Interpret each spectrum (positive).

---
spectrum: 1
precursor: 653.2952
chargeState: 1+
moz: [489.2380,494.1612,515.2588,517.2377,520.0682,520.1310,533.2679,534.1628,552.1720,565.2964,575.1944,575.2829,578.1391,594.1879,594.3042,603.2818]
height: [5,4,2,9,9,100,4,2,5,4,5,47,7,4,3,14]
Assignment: Unassigned. Elutes at 21.3 min.

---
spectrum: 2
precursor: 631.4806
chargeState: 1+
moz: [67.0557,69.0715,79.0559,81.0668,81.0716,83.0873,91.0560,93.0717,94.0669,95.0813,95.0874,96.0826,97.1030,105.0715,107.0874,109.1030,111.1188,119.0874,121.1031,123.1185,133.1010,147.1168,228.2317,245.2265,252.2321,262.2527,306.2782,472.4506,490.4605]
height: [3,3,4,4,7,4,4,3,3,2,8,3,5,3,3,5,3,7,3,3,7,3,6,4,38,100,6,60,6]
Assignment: Lipid PE-Cer 32:2;O2 (C34H67N2O6P, [M+H]+); chains and positions are not fixed. (p = 0.96). Elutes at 21.5 min.
Peak assignments: 490.4605 C32H60NO2+; 472.4506 C32H58NO+; 306.2782 C20H36NO+; 262.2527 C18H32N+; 252.2321 C16H30NO+; 228.2317 C14H30NO+; 133.1010 C10H13+

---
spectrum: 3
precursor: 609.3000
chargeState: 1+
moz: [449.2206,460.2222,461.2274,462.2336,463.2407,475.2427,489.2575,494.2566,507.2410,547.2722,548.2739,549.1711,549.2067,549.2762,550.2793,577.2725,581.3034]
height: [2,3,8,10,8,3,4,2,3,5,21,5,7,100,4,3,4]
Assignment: No confident match or formula. Elutes at 21.9 min.

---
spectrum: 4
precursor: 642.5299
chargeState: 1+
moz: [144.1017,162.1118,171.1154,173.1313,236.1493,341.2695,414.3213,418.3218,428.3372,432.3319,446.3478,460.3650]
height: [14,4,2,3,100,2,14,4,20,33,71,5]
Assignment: Lipid: DGTS 27:0 (C37H71NO7, [M+H]+). Only the total of carbons and double bonds is known. Elutes at 22.0 min.
Peak assignments: 446.3478 C24H48NO6+; 432.3319 C23H46NO6+; 428.3372 C24H46NO5+; 414.3213 C23H44NO5+; 236.1493 C10H22NO5+; 144.1017 C7H14NO2+

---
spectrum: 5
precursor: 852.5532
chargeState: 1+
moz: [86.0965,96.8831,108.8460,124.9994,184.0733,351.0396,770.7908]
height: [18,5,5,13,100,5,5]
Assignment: Fragments are those of a phosphatidylcholine. Mass fits PC 42:11, C50H78NO8P, as [M+H]+. Elutes at 22.0 min.
Peak assignments: 184.0733 C5H15NO4P+; 124.9994 C2H6O4P+; 86.0965 C5H12N+

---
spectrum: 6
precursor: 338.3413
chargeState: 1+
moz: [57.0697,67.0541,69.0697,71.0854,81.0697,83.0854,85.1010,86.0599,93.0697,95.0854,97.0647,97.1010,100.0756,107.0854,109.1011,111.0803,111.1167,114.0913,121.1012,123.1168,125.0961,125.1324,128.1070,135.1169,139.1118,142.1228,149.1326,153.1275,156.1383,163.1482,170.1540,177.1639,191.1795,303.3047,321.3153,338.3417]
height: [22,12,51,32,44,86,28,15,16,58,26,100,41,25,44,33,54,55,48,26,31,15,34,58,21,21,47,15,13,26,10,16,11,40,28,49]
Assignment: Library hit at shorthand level: FA 22:1 amide | C22H43NO | [M+H]+. Elutes at 22.2 min.
Peak assignments: 338.3417 precursor; 321.3153 C22H41O+; 303.3047 C22H39+; 177.1639 C13H21+; 170.1540 C10H20NO+; 163.1482 C12H19+; 156.1383 C9H18NO+; 153.1275 C10H17O+; 149.1326 C11H17+; 142.1228 C8H16NO+; 139.1118 C9H15O+; 135.1169 C10H15+; 128.1070 C7H14NO+; 125.1324 C9H17+; 125.0961 C8H13O+; 123.1168 C9H15+; 121.1012 C9H13+; 114.0913 C6H12NO+; 111.1167 C8H15+; 111.0803 C7H11O+; 109.1011 C8H13+; 107.0854 C8H11+; 100.0756 C5H10NO+; 97.1010 C7H13+; 97.0647 C6H9O+; 95.0854 C7H11+; 93.0697 C7H9+; 86.0599 C4H8NO+; 85.1010 C6H13+; 83.0854 C6H11+; 81.0697 C6H9+; 71.0854 C5H11+; 69.0697 C5H9+; 67.0541 C5H7+; 57.0697 C4H9+

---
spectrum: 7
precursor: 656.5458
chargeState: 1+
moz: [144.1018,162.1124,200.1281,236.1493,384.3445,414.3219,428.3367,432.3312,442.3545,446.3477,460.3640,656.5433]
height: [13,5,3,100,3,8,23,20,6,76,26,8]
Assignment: Lipid: DGTS 28:0 (C38H73NO7, [M+H]+). Sum composition; the individual chains are not resolved. Elutes at 22.3 min.
Peak assignments: 656.5433 precursor; 460.3640 C25H50NO6+; 446.3477 C24H48NO6+; 432.3312 C23H46NO6+; 428.3367 C24H46NO5+; 414.3219 C23H44NO5+; 236.1493 C10H22NO5+; 162.1124 C7H16NO3+; 144.1018 C7H14NO2+

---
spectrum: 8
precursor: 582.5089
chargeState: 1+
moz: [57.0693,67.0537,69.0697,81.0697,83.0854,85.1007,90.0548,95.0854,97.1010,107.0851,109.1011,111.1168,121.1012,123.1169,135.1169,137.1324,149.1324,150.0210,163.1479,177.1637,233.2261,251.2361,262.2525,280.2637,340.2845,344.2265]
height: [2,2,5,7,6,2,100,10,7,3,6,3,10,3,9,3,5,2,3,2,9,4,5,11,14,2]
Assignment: The ion is C35H68NO5+. Class: Carboxylic acids and derivatives. (p = 1.00). Elutes at 22.4 min.
Peak assignments: 340.2845 C20H38NO3+; 280.2637 C18H34NO+; 262.2525 C18H32N+; 233.2261 C17H29+; 149.1324 C11H17+; 135.1169 C10H15+; 121.1012 C9H13+; 109.1011 C8H13+; 97.1010 C7H13+; 95.0854 C7H11+; 90.0548 C3H8NO2+; 83.0854 C6H11+; 81.0697 C6H9+; 69.0697 C5H9+

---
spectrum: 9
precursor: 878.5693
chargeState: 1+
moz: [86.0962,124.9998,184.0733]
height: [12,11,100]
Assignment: PC 44:12, C52H80NO8P, [M+H]+; phosphatidylcholine by its class-specific fragments. Elutes at 22.4 min.
Peak assignments: 184.0733 C5H15NO4P+; 124.9998 C2H6O4P+; 86.0962 C5H12N+

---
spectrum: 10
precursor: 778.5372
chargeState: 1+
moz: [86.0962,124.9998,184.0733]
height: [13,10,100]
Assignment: PC 36:6, C44H76NO8P, [M+H]+; phosphatidylcholine by its class-specific fragments. Elutes at 22.5 min.
Peak assignments: 184.0733 C5H15NO4P+; 124.9998 C2H6O4P+; 86.0962 C5H12N+

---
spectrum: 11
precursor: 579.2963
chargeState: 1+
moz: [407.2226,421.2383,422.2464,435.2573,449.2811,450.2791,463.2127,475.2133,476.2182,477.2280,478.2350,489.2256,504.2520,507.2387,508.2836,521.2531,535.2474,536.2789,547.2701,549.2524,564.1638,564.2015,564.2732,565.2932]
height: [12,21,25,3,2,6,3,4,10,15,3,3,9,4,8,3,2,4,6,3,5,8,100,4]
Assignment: C35H39N4O4+; most likely C35H38N4O4 as [M+H]+. No structure assigned. (p = 0.94). Elutes at 22.5 min.
Peak assignments: 564.2732 C34H36N4O4+•; 547.2701 C34H35N4O3+; 508.2836 C34H38NO3+; 507.2387 C31H31N4O3+; 504.2520 C34H34NO3+; 477.2280 C30H29N4O2+; 450.2791 C32H36NO+
Structure candidates for C35H38N4O4 [M+H]+, most likely first: 13% CCC1=C(C)C2=NC1=CC1=C(C)C3=C(O)CC(=C4NC(=C(C)C5=NC(=C2)C(C(C)=O)=C5C)C(C)C4CCC(=O)OC)C3=N1; 6% CCC(O)=C1C2=NC(=C1C)C=C1NC(=C3CC(=O)C4=C(C)C(=CC5=NC(=C2)C(C)=C5CC)N=C34)C(CCC(=O)OC)C1C; 81% not listed

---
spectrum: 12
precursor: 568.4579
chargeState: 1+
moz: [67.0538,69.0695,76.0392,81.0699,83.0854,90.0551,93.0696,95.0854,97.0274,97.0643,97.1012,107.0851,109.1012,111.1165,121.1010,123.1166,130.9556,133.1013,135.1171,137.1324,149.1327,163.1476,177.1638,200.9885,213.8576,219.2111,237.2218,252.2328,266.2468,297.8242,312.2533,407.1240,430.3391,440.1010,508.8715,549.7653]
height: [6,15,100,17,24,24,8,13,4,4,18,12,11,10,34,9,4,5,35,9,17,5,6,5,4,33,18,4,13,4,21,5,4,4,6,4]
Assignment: C33H62NO6+; most likely C33H61NO6 as [M+H]+. No structure assigned. (p = 0.97). Elutes at 22.8 min.
Peak assignments: 312.2533 C18H34NO3+; 266.2468 C17H32NO+; 252.2328 C16H30NO+; 237.2218 C16H29O+; 219.2111 C16H27+; 177.1638 C13H21+; 163.1476 C12H19+; 149.1327 C11H17+; 137.1324 C10H17+; 135.1171 C10H15+; 133.1013 C10H13+; 123.1166 C9H15+; 121.1010 C9H13+; 111.1165 C8H15+; 109.1012 C8H13+; 107.0851 C8H11+; 97.1012 C7H13+; 95.0854 C7H11+; 93.0696 C7H9+; 90.0551 C3H8NO2+; 83.0854 C6H11+; 81.0699 C6H9+; 76.0392 C2H6NO2+; 69.0695 C5H9+; 67.0538 C5H7+

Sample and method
Source given for the study: environmental samples
Instrument: Q Exactive
Preparation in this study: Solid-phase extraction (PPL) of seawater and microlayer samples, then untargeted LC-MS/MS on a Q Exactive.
Extract: solid-phase extraction (PPL)
Material: total organic matter
Setting: seaspray mesocosm
Study: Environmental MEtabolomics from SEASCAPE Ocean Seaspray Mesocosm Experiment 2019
